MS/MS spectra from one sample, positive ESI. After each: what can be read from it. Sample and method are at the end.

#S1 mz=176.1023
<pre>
70.065(100) (C4H8N+)
86.059(4) (C4H8NO+)
113.071(37) (C5H9N2O+)
131.056(2)
135.089(2)
159.077(10) (C6H11N2O3+)
</pre>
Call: Putatively Citrulline (C6H13N3O3, [M+H]+): NC(=O)NCCCC(N)C(=O)O. Belongs to Carboxylic acids and derivatives. Retention 2191 s.

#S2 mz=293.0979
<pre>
45.035(3)
56.048(3)
74.059(8) (C3H8NO+)
79.053(2)
86.059(18) (C4H8NO+)
88.039(10) (C3H6NO2+)
102.056(6) (C4H8NO2+)
114.054(22) (C5H8NO2+)
117.065(7)
132.066(82) (C5H10NO3+)
133.060(7)
145.046(2)
146.045(7)
160.060(100) (C6H10NO4+ (*CCN(CC(=O)O)CC(=O)O))
</pre>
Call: Level 2: EDTA | C10H16N2O8 | [M+H]+ | O=C(O)CN(CCN(CC(=O)O)CC(=O)O)CC(=O)O. Compound class: Organic acids and derivatives / Carboxylic acids and derivatives. Retention 2171 s.

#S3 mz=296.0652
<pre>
58.067(12)
86.096(49) (C5H12N+)
104.107(100) (C5H14NO+ choline)
105.109(7)
121.083(5)
150.050(11)
203.139(8)
236.991(20) (C5H11KO6P+ (*CCOP(=O)([O-])OCC(O)CO))
</pre>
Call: Glycero-3-phosphocholine, C[N+](C)(C)CCOP(=O)([O-])OCC(O)CO; C8H20NO6P, [M+K]+. No standard was run. Class: Glycerophospholipids. Retention 2066 s.
Ranked candidates for C8H20NO6P [M+K]+: Glycero-3-phosphocholine, C[N+](C)(C)CCOP(=O)([O-])OCC(O)CO (0.94) | not listed (0.06)

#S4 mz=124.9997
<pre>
42.034(13)
43.038(6)
45.035(87) (C2H5O+)
57.046(2)
67.056(5)
80.973(42) (H2O3P+)
83.929(4)
84.044(10)
98.984(100) (H4O4P+)
107.062(2)
125.000(12) (C2H6O4P+ (precursor))
</pre>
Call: Composition C2H6O4P+; not identified further. May be an in-source fragment. Retention 2058 s.

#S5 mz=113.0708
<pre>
41.039(11) (C3H5+)
43.055(26) (C3H7+)
44.049(4) (C2H6N+)
55.054(4)
56.049(4)
68.048(5)
70.065(100) (C4H8N+)
71.069(2)
86.059(4)
113.068(2)
</pre>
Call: Composition C5H9N2O+; not identified further. May be an in-source fragment. Retention 2187 s.

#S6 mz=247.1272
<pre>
41.040(16)
42.034(13) (C2H4N+)
56.050(20) (C3H6N+)
72.082(77) (C4H10N+)
82.027(5)
83.067(12)
84.044(100) (C4H6NO+)
84.081(8) (C5H10N+)
97.082(2)
98.065(3)
107.060(11) (C6H7N2+)
107.086(14) (C8H11+)
118.084(27)
124.087(91)
132.065(7) (C5H10NO3+)
140.071(6) (C7H10NO2+)
156.102(7) (C8H14NO2+)
161.067(9)
184.098(8) (C9H14NO3+)
189.110(12)
229.097(2)
229.226(11)
230.100(5)
</pre>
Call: Likely formula C10H18N2O5 ([M+H]+, ion C10H19N2O5+). Class: Carboxylic acids and derivatives. Retention 2165 s.
Ranked candidates for C10H18N2O5 [M+H]+: gamma-glutamylvaline, CC(C)C(NC(=O)CCC(N)C(=O)O)C(=O)O (0.46) | 2-amino-5-[[(1S)-1-carboxybutyl]amino]-5-oxopentanoic acid, CCCC(NC(=O)CCC(N)C(=O)O)C(=O)O (0.08) | H-glu-val-oh, CC(C)C(NC(=O)C(N)CCC(=O)O)C(=O)O (0.04) | not listed (0.42)

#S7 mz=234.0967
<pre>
44.050(57) (C2H6N+)
45.034(24) (C2H5O+)
55.018(19) (C3H3O+)
56.050(100) (C3H6N+)
57.034(21) (C3H5O+)
58.066(22) (C3H8N+)
69.034(27) (C4H5O+)
74.060(48) (C3H8NO+)
81.033(15) (C5H5O+)
84.043(13) (C4H6NO+)
86.060(22) (C4H8NO+)
87.031(50)
90.055(38) (C3H8NO2+)
97.029(92) (C5H5O2+)
98.060(15) (C5H8NO+)
102.055(79) (C4H8NO2+)
110.060(17) (C6H8NO+)
112.040(42) (C5H6NO2+)
122.060(38) (C7H8NO+)
124.075(13) (C7H10NO+)
126.055(20) (C6H8NO2+)
127.038(24) (C6H7O3+)
143.056(48)
144.066(14) (C6H10NO3+)
161.069(31)
170.080(59)
188.091(64) (C8H14NO4+)
216.085(75)
</pre>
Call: Composition C9H16NO6+; not identified further. Class: Carboxylic acids and derivatives. Retention 2195 s.

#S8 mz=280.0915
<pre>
60.082(4) (C3H10N+ protonated trimethylamine)
86.096(14) (C5H12N+)
104.107(58) (C5H14NO+ choline)
105.111(2)
221.018(100) (C5H11NaO6P+ (*CCOP(=O)([O-])OCC(O)CO))
280.090(7) (C8H20NNaO6P+ (precursor))
</pre>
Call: Glycero-3-phosphocholine, C[N+](C)(C)CCOP(=O)([O-])OCC(O)CO; C8H20NO6P, [M+Na]+. No standard was run. Class: Glycerophospholipids. Retention 2058 s.
Ranked candidates for C8H20NO6P [M+Na]+: Glycero-3-phosphocholine, C[N+](C)(C)CCOP(=O)([O-])OCC(O)CO (0.98) | not listed (0.02)

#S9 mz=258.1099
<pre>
60.081(5) (C3H10N+)
86.097(13) (C5H12N+)
104.107(100) (C5H14NO+)
125.000(16) (C2H6O4P+)
166.062(3) (C5H13NO3P+)
184.073(9) (C5H15NO4P+)
258.109(3) (C8H21NO6P+ (precursor))
</pre>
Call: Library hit: Glycero-3-phosphocholine; C8H20NO6P; [M+H]+; C[N+](C)(C)CCOP(=O)([O-])OCC(O)CO. Compound class: Lipids and lipid-like molecules > Glycerophospholipids. Retention 2079 s.

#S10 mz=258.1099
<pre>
60.081(5) (C3H10N+)
86.097(13) (C5H12N+)
104.107(100) (C5H14NO+)
125.000(18) (C2H6O4P+)
166.062(3) (C5H13NO3P+)
184.073(10) (C5H15NO4P+)
258.109(3) (C8H21NO6P+ (precursor))
</pre>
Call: Level 2: Glycero-3-phosphocholine | C8H20NO6P | [M+H]+ | C[N+](C)(C)CCOP(=O)([O-])OCC(O)CO. Belongs to Lipids and lipid-like molecules > Glycerophospholipids. Retention 2110 s.

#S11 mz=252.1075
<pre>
44.050(32) (C2H6N+)
45.034(19) (C2H5O+)
56.050(22) (C3H6N+)
71.048(10) (C4H7O+)
74.060(18) (C3H8NO+)
86.059(14)
87.031(18)
90.055(66) (C3H8NO2+)
96.044(12) (C5H6NO+)
97.028(46) (C5H5O2+)
99.043(14)
102.054(63) (C4H8NO2+)
109.076(14)
110.058(20)
112.038(19)
126.055(24) (C6H8NO2+)
127.037(22)
143.057(33)
152.070(31) (C8H10NO2+)
161.068(21)
168.061(15)
170.082(50) (C8H12NO3+)
172.060(11) (C7H10NO4+)
188.091(100) (C8H14NO4+)
204.111(11)
216.087(96) (C9H14NO5+)
234.097(34) (C9H16NO6+)
234.117(22)
</pre>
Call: Likely formula C9H17NO7 ([M+H]+, ion C9H18NO7+). Class: Carboxylic acids and derivatives. Retention 2201 s.
Ranked candidates for C9H17NO7 [M+H]+: N-(1-Deoxy-1-fructosyl)alanine, CC(NCC1(O)OC(CO)C(O)C1O)C(=O)O (0.17) | N-(1-deoxy-fructopyranos-1-yl)-alanine betaine, CC(NCC1(O)OCC(O)C(O)C1O)C(=O)O (0.11) | CC(NCC(=O)C(O)C(O)C(O)CO)C(=O)O (0.06) | CC(NC(C=O)C(O)C(O)C(O)CO)C(=O)O (0.04) | CC(NC1(CO)OCC(O)C(O)C1O)C(=O)O (0.04) | not listed (0.58)

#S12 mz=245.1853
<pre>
43.018(32) (C2H3O+)
55.030(4)
58.065(21) (C3H8N+)
60.054(11)
71.048(7)
72.081(19) (C4H10N+)
84.081(66) (C5H10N+)
85.062(9)
86.096(8) (C5H12N+)
99.099(5)
124.104(4)
128.070(6) (C6H10NO2+)
129.098(2)
130.086(40) (C6H12NO2+)
138.053(14)
142.124(11) (C8H16NO+)
147.117(7) (C11H15+)
170.117(22) (C9H16NO2+)
177.135(13)
187.143(100) (C9H19N2O2+)
188.148(4)
200.202(11)
200.223(6)
211.105(4)
245.188(3) (C12H25N2O3+ (precursor))
</pre>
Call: Likely formula C12H24N2O3 ([M+H]+, ion C12H25N2O3+). Class: Carboxylic acids and derivatives. Retention 2060 s.
Ranked candidates for C12H24N2O3 [M+H]+: CC(=O)CC(C)(C)NCCCCC(N)C(=O)O (in silico) (0.13) | not listed (0.87)

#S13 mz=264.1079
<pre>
56.049(64) (C3H6N+)
69.034(28) (C4H5O+)
74.060(47) (C3H8NO+)
84.045(11) (C4H6NO+)
85.028(27) (C4H5O2+)
86.059(33) (C4H8NO+)
97.028(52) (C5H5O2+)
98.060(100) (C5H8NO+)
102.054(24) (C4H8NO2+)
104.071(15) (C4H10NO2+)
110.060(11) (C6H8NO+)
112.039(19) (C5H6NO2+)
112.075(17) (C6H10NO+)
116.070(12) (C5H10NO2+)
120.066(34) (C4H10NO3+)
132.067(30)
138.054(16) (C7H8NO2+)
143.058(26)
144.065(65) (C6H10NO3+)
154.050(22) (C7H8NO3+)
156.064(55)
170.080(18) (C8H12NO3+)
186.073(36)
198.075(18) (C9H12NO4+)
200.093(26) (C9H14NO4+)
202.070(33) (C8H12NO5+)
228.087(15) (C10H14NO5+)
246.096(52) (C10H16NO6+)
</pre>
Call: Best ion formula, uncertain: C10H18NO7+. Retention 2164 s.

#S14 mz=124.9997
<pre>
42.034(2)
45.034(100) (C2H5O+)
62.963(3)
80.974(46) (H2O3P+)
84.045(4)
98.984(95) (H4O4P+)
124.999(19) (C2H6O4P+ (precursor))
</pre>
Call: Composition C2H6O4P+; not identified further. May be an in-source fragment. Retention 2091 s.

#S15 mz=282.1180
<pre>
56.050(18) (C3H6N+)
69.033(13) (C4H5O+)
74.060(27) (C3H8NO+)
84.044(12) (C4H6NO+)
86.059(9) (C4H8NO+)
97.028(27) (C5H5O2+)
98.060(46) (C5H8NO+)
102.054(40) (C4H8NO2+)
110.060(16) (C6H8NO+)
116.072(15)
120.044(10) (C7H6NO+)
120.066(48) (C4H10NO3+)
132.064(20)
138.055(18) (C7H8NO2+)
140.070(14) (C7H10NO2+)
143.058(18)
144.065(100) (C6H10NO3+)
154.049(13) (C7H8NO3+)
156.065(24) (C7H10NO3+)
186.075(46) (C8H12NO4+)
198.077(23) (C9H12NO4+)
200.091(23) (C9H14NO4+)
202.069(30) (C8H12NO5+)
210.075(18) (C10H12NO4+)
218.101(18) (C9H16NO5+)
228.086(18) (C10H14NO5+)
246.096(79) (C10H16NO6+)
264.109(20) (C10H18NO7+)
</pre>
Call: Likely formula C10H19NO8 ([M+H]+, ion C10H20NO8+). Retention 2168 s.
Ranked candidates for C10H19NO8 [M+H]+: CC(O)C(NCC1(O)OCC(O)C(O)C1O)C(=O)O (0.09) | CC(O)C(NCC(=O)C(O)C(O)C(O)CO)C(=O)O (0.06) | CC(O)C(NC(C=O)C(O)C(O)C(O)CO)C(=O)O (in silico) (0.06) | N-(1-Deoxy-1-fructosyl)threonine, CC(O)C(NCC1(O)OC(CO)C(O)C1O)C(=O)O (0.04) | not listed (0.75)

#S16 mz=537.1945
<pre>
45.046(3)
86.096(5) (C5H12N+)
104.107(27) (C5H14NO+)
221.015(10)
280.091(100) (C8H20NNaO6P+)
281.093(4)
361.210(2)
537.192(10) (C16H40N2NaO12P2+ (precursor))
</pre>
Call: Composition C16H40N2NaO12P2+; not identified further. Class: Glycerophospholipids. Retention 2069 s.

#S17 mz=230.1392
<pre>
42.034(6) (C2H4N+)
43.056(10)
70.064(8) (C4H8N+)
71.067(3)
82.065(27) (C5H8N+)
82.096(1)
107.061(28) (C6H7N2+)
114.056(7)
121.077(2)
124.087(45) (C6H10N3+)
141.135(4)
148.087(18) (C8H10N3+)
149.081(18)
159.116(5)
189.109(11)
189.158(1)
201.049(7)
202.158(2)
230.140(100) (C12H16N5+ (precursor))
</pre>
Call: Composition C12H16N5+; not identified further. Class: Diazines. Retention 2130 s.

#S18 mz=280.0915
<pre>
86.097(21) (C5H12N+)
104.107(50) (C5H14NO+ choline)
146.981(2)
221.018(100) (C5H11NaO6P+ (*CCOP(=O)([O-])OCC(O)CO))
222.023(3)
280.093(9) (C8H20NNaO6P+ (precursor))
</pre>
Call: Glycero-3-phosphocholine, C[N+](C)(C)CCOP(=O)([O-])OCC(O)CO; C8H20NO6P, [M+Na]+. No standard was run. Class: Glycerophospholipids. Retention 2092 s.
Ranked candidates for C8H20NO6P [M+Na]+: Glycero-3-phosphocholine, C[N+](C)(C)CCOP(=O)([O-])OCC(O)CO (0.98) | not listed (0.02)

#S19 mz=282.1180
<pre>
45.035(56)
56.049(18) (C3H6N+)
70.064(11) (C4H8N+)
74.060(41) (C3H8NO+)
83.049(13) (C5H7O+)
86.060(23) (C4H8NO+)
97.028(24) (C5H5O2+)
98.059(26) (C5H8NO+)
99.043(11)
101.058(10)
102.057(16)
120.065(32) (C4H10NO3+)
132.064(17)
140.069(24)
143.057(33)
144.065(100) (C6H10NO3+)
152.071(20) (C8H10NO2+)
154.050(28) (C7H8NO3+)
158.078(17)
182.079(16)
186.076(85) (C8H12NO4+)
198.075(36) (C9H12NO4+)
200.090(42) (C9H14NO4+)
202.074(28)
216.082(12)
236.115(12)
246.096(61) (C10H16NO6+)
264.104(25)
</pre>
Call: Likely formula C10H19NO8 ([M+H]+, ion C10H20NO8+). Retention 2135 s.
Ranked candidates for C10H19NO8 [M+H]+: CC(O)C(NCC1(O)OCC(O)C(O)C1O)C(=O)O (0.09) | CC(O)C(NCC(=O)C(O)C(O)C(O)CO)C(=O)O (0.06) | CC(O)C(NC(C=O)C(O)C(O)C(O)CO)C(=O)O (in silico) (0.06) | N-(1-Deoxy-1-fructosyl)threonine, CC(O)C(NCC1(O)OC(CO)C(O)C1O)C(=O)O (0.04) | not listed (0.75)

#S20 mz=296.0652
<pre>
84.044(7) (C4H6NO+)
86.096(27) (C5H12N+)
96.085(3)
104.107(100) (C5H14NO+ choline)
121.083(4)
166.085(6)
195.072(4)
236.986(3)
</pre>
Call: Glycero-3-phosphocholine, C[N+](C)(C)CCOP(=O)([O-])OCC(O)CO; C8H20NO6P, [M+K]+. No standard was run. Class: Glycerophospholipids. Retention 2099 s.
Ranked candidates for C8H20NO6P [M+K]+: Glycero-3-phosphocholine, C[N+](C)(C)CCOP(=O)([O-])OCC(O)CO (0.93) | not listed (0.07)

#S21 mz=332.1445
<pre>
45.045(11)
57.069(11) (C4H9+)
69.034(8) (C4H5O+)
73.028(13) (C3H5O2+)
81.033(21) (C5H5O+)
95.060(12) (C5H7N2+)
97.075(12) (C5H9N2+)
109.076(28) (C6H9N2+)
111.042(23) (C4H5N3O+•)
114.074(10)
123.079(16) (C6H9N3+•)
124.085(19)
125.069(11)
153.063(9)
168.110(17)
170.091(52)
174.097(10)
192.107(11)
204.112(100) (C11H14N3O+)
208.105(12)
216.113(14) (C12H14N3O+)
222.127(12)
234.121(73)
252.131(90)
253.140(9)
270.144(39) (C12H20N3O4+)
288.160(8)
314.079(11)
</pre>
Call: Likely formula C13H21N3O7 ([M+H]+, ion C13H22N3O7+). Retention 2192 s.
Ranked candidates for C13H21N3O7 [M+H]+: Cn1cnc(CC(NCC(=O)C(O)C(O)C(O)CO)C(=O)O)c1 (in silico) (0.08) | Cn1cnc(CC(NCC2(O)OC(CO)C(O)C2O)C(=O)O)c1 (in silico) (0.04) | not listed (0.88)

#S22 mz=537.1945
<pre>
86.096(4) (C5H12N+)
104.107(16) (C5H14NO+)
221.018(11)
280.091(100) (C8H20NNaO6P+)
281.095(4)
537.194(8) (C16H40N2NaO12P2+ (precursor))
</pre>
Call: Composition C16H40N2NaO12P2+; not identified further. Class: Glycerophospholipids. Retention 2104 s.

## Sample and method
Organism or sample type: Homo sapiens
Acquired on: 6545 Q-TOF LC/MS
Sample metadata: dose: 12 uL injection
Project: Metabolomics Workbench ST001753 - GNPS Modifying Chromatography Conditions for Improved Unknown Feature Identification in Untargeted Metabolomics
Tags: GNPS
MassIVE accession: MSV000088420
